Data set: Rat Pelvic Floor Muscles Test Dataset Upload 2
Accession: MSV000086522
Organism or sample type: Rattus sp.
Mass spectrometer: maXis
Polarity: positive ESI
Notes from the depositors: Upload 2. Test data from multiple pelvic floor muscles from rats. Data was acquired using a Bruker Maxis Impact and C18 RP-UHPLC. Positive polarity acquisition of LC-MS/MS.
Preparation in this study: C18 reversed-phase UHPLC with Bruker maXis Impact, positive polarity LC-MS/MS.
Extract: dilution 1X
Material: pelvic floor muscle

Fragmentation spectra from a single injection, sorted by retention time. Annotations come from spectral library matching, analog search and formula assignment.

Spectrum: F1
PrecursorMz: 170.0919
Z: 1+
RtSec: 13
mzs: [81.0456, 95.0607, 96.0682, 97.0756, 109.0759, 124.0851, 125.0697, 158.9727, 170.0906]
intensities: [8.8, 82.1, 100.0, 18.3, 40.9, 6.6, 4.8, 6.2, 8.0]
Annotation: Putatively 3-methylhistidine (C7H11N3O2, [M+H]+): Cn1cncc1CC(N)C(=O)O The isomer 1-Methyl-L-histidine (Cn1cnc(CC(N)C(=O)O)c1) fits about as well. (Organic acids and derivatives / Carboxylic acids and derivatives)

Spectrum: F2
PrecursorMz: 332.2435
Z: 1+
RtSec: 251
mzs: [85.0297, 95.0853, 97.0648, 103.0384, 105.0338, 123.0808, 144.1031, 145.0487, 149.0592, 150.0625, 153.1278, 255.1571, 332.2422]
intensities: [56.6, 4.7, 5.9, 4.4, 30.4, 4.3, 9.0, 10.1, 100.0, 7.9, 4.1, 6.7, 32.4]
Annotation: Fragments are those of a acylcarnitine. Mass fits CAR 10:0;O, C17H33NO5, as [M+H]+.

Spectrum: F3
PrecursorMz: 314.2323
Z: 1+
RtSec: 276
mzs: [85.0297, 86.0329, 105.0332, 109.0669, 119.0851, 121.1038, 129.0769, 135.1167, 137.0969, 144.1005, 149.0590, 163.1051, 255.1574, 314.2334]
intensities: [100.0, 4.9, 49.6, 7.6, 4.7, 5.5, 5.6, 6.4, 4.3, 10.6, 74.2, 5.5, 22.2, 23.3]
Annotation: [M+H]+ of CAR 10:1, C17H31NO4 (rule-based lipid annotation). Double-bond position and branching are not determined.

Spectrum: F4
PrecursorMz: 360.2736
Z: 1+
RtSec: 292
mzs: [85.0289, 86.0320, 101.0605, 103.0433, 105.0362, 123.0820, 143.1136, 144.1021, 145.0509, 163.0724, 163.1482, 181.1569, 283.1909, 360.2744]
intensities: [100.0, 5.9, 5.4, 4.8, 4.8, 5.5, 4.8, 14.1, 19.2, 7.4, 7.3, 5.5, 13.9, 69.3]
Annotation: [M+H]+ of CAR 12:0;O, C19H37NO5 (rule-based lipid annotation). The places of the oxygens and of any double bond are not determined.

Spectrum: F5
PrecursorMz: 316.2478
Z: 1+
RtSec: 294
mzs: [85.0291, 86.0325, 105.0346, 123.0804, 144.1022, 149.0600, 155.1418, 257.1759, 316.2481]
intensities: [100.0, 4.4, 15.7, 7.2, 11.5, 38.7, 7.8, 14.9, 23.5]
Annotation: Fragments are those of a acylcarnitine. Mass fits CAR 10:0, C17H33NO4, as [M+H]+. The spectrum gives chain length, not branching or attachment site.

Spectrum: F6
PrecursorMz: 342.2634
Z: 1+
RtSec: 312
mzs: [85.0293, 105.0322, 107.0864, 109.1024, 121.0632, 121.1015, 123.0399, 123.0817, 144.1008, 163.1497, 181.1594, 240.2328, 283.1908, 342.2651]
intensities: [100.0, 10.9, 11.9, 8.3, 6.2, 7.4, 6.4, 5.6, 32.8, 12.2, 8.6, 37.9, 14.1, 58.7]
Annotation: acylcarnitine; CAR 12:1; C19H35NO4; [M+H]+.

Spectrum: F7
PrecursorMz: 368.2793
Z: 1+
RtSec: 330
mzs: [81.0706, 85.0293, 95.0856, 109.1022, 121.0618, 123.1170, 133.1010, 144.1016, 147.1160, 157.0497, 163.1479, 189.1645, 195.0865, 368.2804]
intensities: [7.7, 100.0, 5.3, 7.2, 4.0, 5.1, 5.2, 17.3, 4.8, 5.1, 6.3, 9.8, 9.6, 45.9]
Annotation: The ion is C21H38NO4+. Class: Fatty Acyls. Estimated probability 1.00.

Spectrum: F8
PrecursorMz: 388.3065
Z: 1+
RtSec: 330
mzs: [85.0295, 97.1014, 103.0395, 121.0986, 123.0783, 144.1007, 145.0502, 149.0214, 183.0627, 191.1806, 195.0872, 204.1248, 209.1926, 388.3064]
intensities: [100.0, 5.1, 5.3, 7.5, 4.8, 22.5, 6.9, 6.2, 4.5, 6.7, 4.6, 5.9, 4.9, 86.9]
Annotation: CAR 14:0;O, C21H41NO5, [M+H]+; acylcarnitine by its class-specific fragments. The places of the oxygens and of any double bond are not determined.

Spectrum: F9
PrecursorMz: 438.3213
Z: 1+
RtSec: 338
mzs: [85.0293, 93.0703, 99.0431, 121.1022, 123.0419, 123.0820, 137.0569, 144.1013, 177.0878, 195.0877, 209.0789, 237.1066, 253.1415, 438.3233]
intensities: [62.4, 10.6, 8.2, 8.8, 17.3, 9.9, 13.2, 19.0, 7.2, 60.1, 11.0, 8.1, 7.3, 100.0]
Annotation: [M+H]+ of CAR 18:3;O, C25H43NO5 (rule-based lipid annotation).

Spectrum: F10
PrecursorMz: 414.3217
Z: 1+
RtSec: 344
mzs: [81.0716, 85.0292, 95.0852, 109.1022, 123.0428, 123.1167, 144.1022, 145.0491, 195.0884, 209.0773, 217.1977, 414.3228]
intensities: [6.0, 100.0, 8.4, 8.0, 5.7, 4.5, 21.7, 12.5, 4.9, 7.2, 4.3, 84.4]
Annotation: acylcarnitine; CAR 16:1;O; C23H43NO5; [M+H]+.

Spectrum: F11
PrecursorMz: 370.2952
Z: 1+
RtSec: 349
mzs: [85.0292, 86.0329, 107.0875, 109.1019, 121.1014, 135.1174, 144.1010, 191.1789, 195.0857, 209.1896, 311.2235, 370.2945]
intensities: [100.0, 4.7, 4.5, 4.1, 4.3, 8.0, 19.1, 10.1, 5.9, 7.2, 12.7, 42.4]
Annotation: Lipid: CAR 14:1 (C21H39NO4, [M+H]+).

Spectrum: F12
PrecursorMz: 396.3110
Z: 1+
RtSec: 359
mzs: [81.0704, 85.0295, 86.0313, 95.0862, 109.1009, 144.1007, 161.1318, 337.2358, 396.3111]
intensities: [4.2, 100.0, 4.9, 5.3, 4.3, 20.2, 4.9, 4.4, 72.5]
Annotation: CAR 16:2, C23H41NO4, [M+H]+; acylcarnitine by its class-specific fragments. The chain is known only by its carbons and double bonds.

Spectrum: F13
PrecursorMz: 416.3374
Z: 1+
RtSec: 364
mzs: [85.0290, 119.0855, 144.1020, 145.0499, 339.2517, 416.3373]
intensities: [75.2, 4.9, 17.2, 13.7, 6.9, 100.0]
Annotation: CAR 16:0;O, C23H45NO5, [M+H]+; acylcarnitine by its class-specific fragments. The places of the oxygens and of any double bond are not determined.

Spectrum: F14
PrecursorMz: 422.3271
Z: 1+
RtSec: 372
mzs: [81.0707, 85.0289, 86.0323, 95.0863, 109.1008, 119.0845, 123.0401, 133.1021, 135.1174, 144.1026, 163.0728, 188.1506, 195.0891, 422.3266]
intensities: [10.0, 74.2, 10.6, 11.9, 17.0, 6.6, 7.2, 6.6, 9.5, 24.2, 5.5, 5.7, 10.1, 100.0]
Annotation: acylcarnitine; CAR 18:3; C25H43NO4; [M+H]+.

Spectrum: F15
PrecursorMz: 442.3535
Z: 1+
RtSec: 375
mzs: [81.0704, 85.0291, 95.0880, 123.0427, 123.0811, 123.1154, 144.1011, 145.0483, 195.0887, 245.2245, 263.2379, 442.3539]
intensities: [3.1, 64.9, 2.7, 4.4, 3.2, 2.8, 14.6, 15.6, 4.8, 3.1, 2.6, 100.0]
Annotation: acylcarnitine; CAR 18:1;O; C25H47NO5; [M+H]+.

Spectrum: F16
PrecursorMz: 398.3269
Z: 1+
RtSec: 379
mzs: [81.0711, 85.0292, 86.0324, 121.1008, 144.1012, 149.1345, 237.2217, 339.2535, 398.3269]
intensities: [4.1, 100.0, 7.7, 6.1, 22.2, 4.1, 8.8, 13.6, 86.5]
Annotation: CAR 16:1, C23H43NO4, [M+H]+; acylcarnitine by its class-specific fragments.

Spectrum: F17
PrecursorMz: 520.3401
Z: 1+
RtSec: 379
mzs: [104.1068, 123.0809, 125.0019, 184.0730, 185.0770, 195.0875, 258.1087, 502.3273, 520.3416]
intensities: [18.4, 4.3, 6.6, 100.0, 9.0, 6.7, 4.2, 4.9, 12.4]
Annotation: Level 3: LPC 18:2 | C26H50NO7P | [M+H]+. The chain is known only by its carbons and double bonds.

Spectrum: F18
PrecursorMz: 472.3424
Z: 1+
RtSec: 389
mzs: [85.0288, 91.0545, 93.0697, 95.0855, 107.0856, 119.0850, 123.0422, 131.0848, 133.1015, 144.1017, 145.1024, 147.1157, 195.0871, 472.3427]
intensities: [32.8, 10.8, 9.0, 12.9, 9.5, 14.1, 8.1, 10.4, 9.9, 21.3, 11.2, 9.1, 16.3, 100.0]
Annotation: The ion is C29H46NO4+. Estimated probability 1.00.

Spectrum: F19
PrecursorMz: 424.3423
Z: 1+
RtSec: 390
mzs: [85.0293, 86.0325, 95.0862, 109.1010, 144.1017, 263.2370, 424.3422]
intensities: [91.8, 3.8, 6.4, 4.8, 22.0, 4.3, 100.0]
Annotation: Lipid CAR 18:2 (C25H46NO4, [M]+); chains and positions are not fixed. Estimated probability 0.94.

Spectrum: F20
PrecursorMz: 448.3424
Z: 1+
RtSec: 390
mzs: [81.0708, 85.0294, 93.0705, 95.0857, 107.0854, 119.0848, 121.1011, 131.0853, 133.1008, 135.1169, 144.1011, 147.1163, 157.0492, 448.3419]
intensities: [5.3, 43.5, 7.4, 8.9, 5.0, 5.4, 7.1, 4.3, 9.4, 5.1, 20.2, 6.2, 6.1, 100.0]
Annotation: C27H45NO4, seen as [M+H]+: CAR 20:4.
